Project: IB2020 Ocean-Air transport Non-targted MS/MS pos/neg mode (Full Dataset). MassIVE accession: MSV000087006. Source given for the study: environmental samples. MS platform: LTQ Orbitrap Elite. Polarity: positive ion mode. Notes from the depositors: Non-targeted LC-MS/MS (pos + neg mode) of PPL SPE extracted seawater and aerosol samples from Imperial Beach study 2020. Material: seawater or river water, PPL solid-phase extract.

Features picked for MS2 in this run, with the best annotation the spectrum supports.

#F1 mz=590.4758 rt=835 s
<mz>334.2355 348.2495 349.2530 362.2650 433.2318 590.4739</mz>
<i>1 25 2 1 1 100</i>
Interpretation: Ion C34H65NNaO5+, likely [M+Na]+ of C34H65NO5; structure open. Likely class: Carboxylic acids and derivatives. Estimated probability 0.99.
Peak formulas, by exact mass: m/z 348.2495 C19H35NNaO3+; m/z 362.2650 C20H37NNaO3+; m/z 590.4739 C34H65NNaO5+ precursor
Possible structures for C34H65NO5 [M+Na]+ (probability): CC(C)CCCCCCCCCCCC(=O)OC(CCCCCCCCCCCC(C)C)CC(=O)NCC(=O)O (30%); NAGly 15:0/17:0, CCCCCCCCCCCCCCC(=O)OC(CCCCCCCC)CCCCCCCC(=O)NCC(=O)O (19%); CCCCCCCCCCCCCCC(CC(=O)NCC(=O)O)OC(=O)CCCCCCCCCCCC(C)C (6%); none of these (45%)

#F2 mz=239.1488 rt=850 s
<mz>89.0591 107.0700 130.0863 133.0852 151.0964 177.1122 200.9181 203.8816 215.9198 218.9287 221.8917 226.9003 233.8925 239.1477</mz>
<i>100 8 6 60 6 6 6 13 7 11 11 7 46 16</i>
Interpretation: Ion C10H23O6+, likely [M+H]+ of C10H22O6; structure open. Estimated probability 0.92.
Peak formulas, by exact mass: m/z 89.0591 C4H9O2+; m/z 107.0700 C4H11O3+; m/z 133.0852 C6H13O3+; m/z 151.0964 C6H15O4+; m/z 177.1122 C8H17O4+; m/z 239.1477 C10H23O6+ precursor
Possible structures for C10H22O6 [M+H]+ (probability): pentaethylene glycol, OCCOCCOCCOCCOCCO (32%); none of these (68%)

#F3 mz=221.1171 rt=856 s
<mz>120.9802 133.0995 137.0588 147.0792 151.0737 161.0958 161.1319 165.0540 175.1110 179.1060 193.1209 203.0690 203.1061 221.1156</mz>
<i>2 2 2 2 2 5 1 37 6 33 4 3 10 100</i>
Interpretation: The ion is C13H17O3+. Estimated probability 1.00.
Peak formulas, by exact mass: m/z 137.0588 C8H9O2+; m/z 147.0792 C10H11O+; m/z 151.0737 C9H11O2+; m/z 161.0958 C11H13O+; m/z 165.0540 C9H9O3+; m/z 175.1110 C12H15O+; m/z 179.1060 C11H15O2+; m/z 193.1209 C12H17O2+; m/z 203.1061 C13H15O2+; m/z 221.1156 C13H17O3+ precursor

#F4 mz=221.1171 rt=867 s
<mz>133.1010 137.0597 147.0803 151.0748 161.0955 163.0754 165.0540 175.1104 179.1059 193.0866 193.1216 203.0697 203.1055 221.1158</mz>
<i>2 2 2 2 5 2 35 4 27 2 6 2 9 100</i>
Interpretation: The ion is C13H17O3+. Estimated probability 1.00.
Peak formulas, by exact mass: m/z 133.1010 C10H13+; m/z 137.0597 C8H9O2+; m/z 147.0803 C10H11O+; m/z 151.0748 C9H11O2+; m/z 161.0955 C11H13O+; m/z 163.0754 C10H11O2+; m/z 165.0540 C9H9O3+; m/z 175.1104 C12H15O+; m/z 179.1059 C11H15O2+; m/z 193.1216 C12H17O2+; m/z 203.1055 C13H15O2+; m/z 221.1158 C13H17O3+ precursor

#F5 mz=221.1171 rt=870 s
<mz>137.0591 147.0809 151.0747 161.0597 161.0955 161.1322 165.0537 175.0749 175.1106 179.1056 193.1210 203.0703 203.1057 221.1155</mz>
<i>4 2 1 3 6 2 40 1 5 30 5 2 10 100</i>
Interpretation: The ion is C13H17O3+. Estimated probability 1.00.
Peak formulas, by exact mass: m/z 137.0591 C8H9O2+; m/z 161.0597 C10H9O2+; m/z 161.0955 C11H13O+; m/z 165.0537 C9H9O3+; m/z 175.1106 C12H15O+; m/z 179.1056 C11H15O2+; m/z 193.1210 C12H17O2+; m/z 203.1057 C13H15O2+; m/z 221.1155 C13H17O3+ precursor

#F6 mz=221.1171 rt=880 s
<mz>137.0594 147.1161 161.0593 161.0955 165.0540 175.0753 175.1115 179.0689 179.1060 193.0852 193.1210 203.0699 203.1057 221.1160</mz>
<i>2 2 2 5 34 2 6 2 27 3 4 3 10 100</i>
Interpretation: The ion is C13H17O3+. Estimated probability 1.00.
Peak formulas, by exact mass: m/z 137.0594 C8H9O2+; m/z 147.1161 C11H15+; m/z 161.0593 C10H9O2+; m/z 161.0955 C11H13O+; m/z 165.0540 C9H9O3+; m/z 175.0753 C11H11O2+; m/z 175.1115 C12H15O+; m/z 179.0689 C10H11O3+; m/z 179.1060 C11H15O2+; m/z 193.0852 C11H13O3+; m/z 193.1210 C12H17O2+; m/z 203.1057 C13H15O2+; m/z 221.1160 C13H17O3+ precursor

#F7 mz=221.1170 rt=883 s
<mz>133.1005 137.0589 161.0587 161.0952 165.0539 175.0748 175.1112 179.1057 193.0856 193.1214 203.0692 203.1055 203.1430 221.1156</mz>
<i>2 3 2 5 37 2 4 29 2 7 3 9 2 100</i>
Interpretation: The ion is C13H17O3+. Estimated probability 1.00.
Peak formulas, by exact mass: m/z 133.1005 C10H13+; m/z 137.0589 C8H9O2+; m/z 161.0587 C10H9O2+; m/z 161.0952 C11H13O+; m/z 165.0539 C9H9O3+; m/z 175.0748 C11H11O2+; m/z 175.1112 C12H15O+; m/z 179.1057 C11H15O2+; m/z 193.0856 C11H13O3+; m/z 193.1214 C12H17O2+; m/z 203.1055 C13H15O2+; m/z 221.1156 C13H17O3+ precursor

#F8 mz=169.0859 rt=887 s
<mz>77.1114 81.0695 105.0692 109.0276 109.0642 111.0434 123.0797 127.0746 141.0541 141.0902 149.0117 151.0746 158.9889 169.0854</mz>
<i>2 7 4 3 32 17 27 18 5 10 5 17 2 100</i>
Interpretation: Ion C9H13O3+, likely [M+H]+ of C9H12O3; structure open. Estimated probability 0.85.
Peak formulas, by exact mass: m/z 81.0695 C6H9+; m/z 105.0692 C8H9+; m/z 109.0276 C6H5O2+; m/z 109.0642 C7H9O+; m/z 111.0434 C6H7O2+; m/z 123.0797 C8H11O+; m/z 127.0746 C7H11O2+; m/z 141.0541 C7H9O3+; m/z 141.0902 C8H13O2+; m/z 151.0746 C9H11O2+; m/z 169.0854 C9H13O3+ precursor
Possible structures for C9H12O3 [M+H]+ (probability): 3-methyl-2-(3-oxobutyl)-2H-furan-5-one, CC(=O)CCC1OC(=O)C=C1C (11%); 3,5-dimethyl-5-(2-oxopropyl)furan-2-one, CC(=O)CC1(C)C=C(C)C(=O)O1 (4%); 8-oxaspiro[4.5]decane-7,9-dione, O=C1CC2(CCCC2)CC(=O)O1 (3%); none of these (82%)

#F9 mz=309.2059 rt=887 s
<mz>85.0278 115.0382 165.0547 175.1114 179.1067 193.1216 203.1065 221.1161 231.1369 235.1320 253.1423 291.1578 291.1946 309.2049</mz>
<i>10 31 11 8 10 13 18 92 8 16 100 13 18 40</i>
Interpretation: Ion formula probably C18H29O4+. Estimated probability 0.83.
Peak formulas, by exact mass: m/z 85.0278 C4H5O2+; m/z 115.0382 C5H7O3+; m/z 165.0547 C9H9O3+; m/z 175.1114 C12H15O+; m/z 179.1067 C11H15O2+; m/z 193.1216 C12H17O2+; m/z 221.1161 C13H17O3+; m/z 231.1369 C15H19O2+; m/z 235.1320 C14H19O3+; m/z 253.1423 C14H21O4+; m/z 291.1946 C18H27O3+; m/z 309.2049 C18H29O4+ precursor

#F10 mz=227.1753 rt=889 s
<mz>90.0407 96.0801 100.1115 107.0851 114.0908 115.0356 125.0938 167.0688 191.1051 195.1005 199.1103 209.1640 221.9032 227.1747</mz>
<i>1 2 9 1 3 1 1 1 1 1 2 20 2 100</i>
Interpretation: Ion C12H23N2O2+, likely [M+H]+ of C12H22N2O2; structure open. Estimated probability 0.90.
Peak formulas, by exact mass: m/z 96.0801 C6H10N+; m/z 100.1115 C6H14N+; m/z 114.0908 C6H12NO+; m/z 209.1640 C12H21N2O+; m/z 227.1747 C12H23N2O2+ precursor
Possible structures for C12H22N2O2 [M+H]+ (probability): 1,8-diazacyclotetradeca-7,14-diene-7,14-diol, OC1=NCCCCCC(O)=NCCCCC1 (27%); 1,8-diazacyclotetradecane-2,7-dione, O=C1CCCCC(=O)NCCCCCCN1 (11%); 6-(3,4,5,6-tetrahydro-2H-azepin-7-ylamino)hexanoic acid, O=C(O)CCCCCNC1=NCCCCC1 (6%); none of these (56%)

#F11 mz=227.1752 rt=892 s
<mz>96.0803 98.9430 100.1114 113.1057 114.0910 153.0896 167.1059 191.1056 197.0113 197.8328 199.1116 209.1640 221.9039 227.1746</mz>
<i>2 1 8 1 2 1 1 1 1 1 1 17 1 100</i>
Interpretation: Ion C12H23N2O2+, likely [M+H]+ of C12H22N2O2; structure open. Estimated probability 0.91.
Peak formulas, by exact mass: m/z 96.0803 C6H10N+; m/z 100.1114 C6H14N+; m/z 114.0910 C6H12NO+; m/z 153.0896 C9H13O2+; m/z 209.1640 C12H21N2O+; m/z 227.1746 C12H23N2O2+ precursor
Possible structures for C12H22N2O2 [M+H]+ (probability): 1,8-diazacyclotetradeca-7,14-diene-7,14-diol, OC1=NCCCCCC(O)=NCCCCC1 (27%); 1,8-diazacyclotetradecane-2,7-dione, O=C1CCCCC(=O)NCCCCCCN1 (11%); 6-(3,4,5,6-tetrahydro-2H-azepin-7-ylamino)hexanoic acid, O=C(O)CCCCCNC1=NCCCCC1 (6%); none of these (56%)

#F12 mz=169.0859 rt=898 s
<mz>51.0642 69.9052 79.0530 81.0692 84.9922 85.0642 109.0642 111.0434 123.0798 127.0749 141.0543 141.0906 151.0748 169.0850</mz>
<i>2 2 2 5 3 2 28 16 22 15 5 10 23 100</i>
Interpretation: Ion C9H13O3+, likely [M+H]+ of C9H12O3; structure open. Estimated probability 0.85.
Peak formulas, by exact mass: m/z 79.0530 C6H7+; m/z 81.0692 C6H9+; m/z 84.9922 C3HO3+; m/z 85.0642 C5H9O+; m/z 109.0642 C7H9O+; m/z 111.0434 C6H7O2+; m/z 123.0798 C8H11O+; m/z 127.0749 C7H11O2+; m/z 141.0543 C7H9O3+; m/z 141.0906 C8H13O2+; m/z 151.0748 C9H11O2+; m/z 169.0850 C9H13O3+ precursor
Possible structures for C9H12O3 [M+H]+ (probability): 3-methyl-2-(3-oxobutyl)-2H-furan-5-one, CC(=O)CCC1OC(=O)C=C1C (11%); 3,5-dimethyl-5-(2-oxopropyl)furan-2-one, CC(=O)CC1(C)C=C(C)C(=O)O1 (4%); 8-oxaspiro[4.5]decane-7,9-dione, O=C1CC2(CCCC2)CC(=O)O1 (3%); none of these (82%)
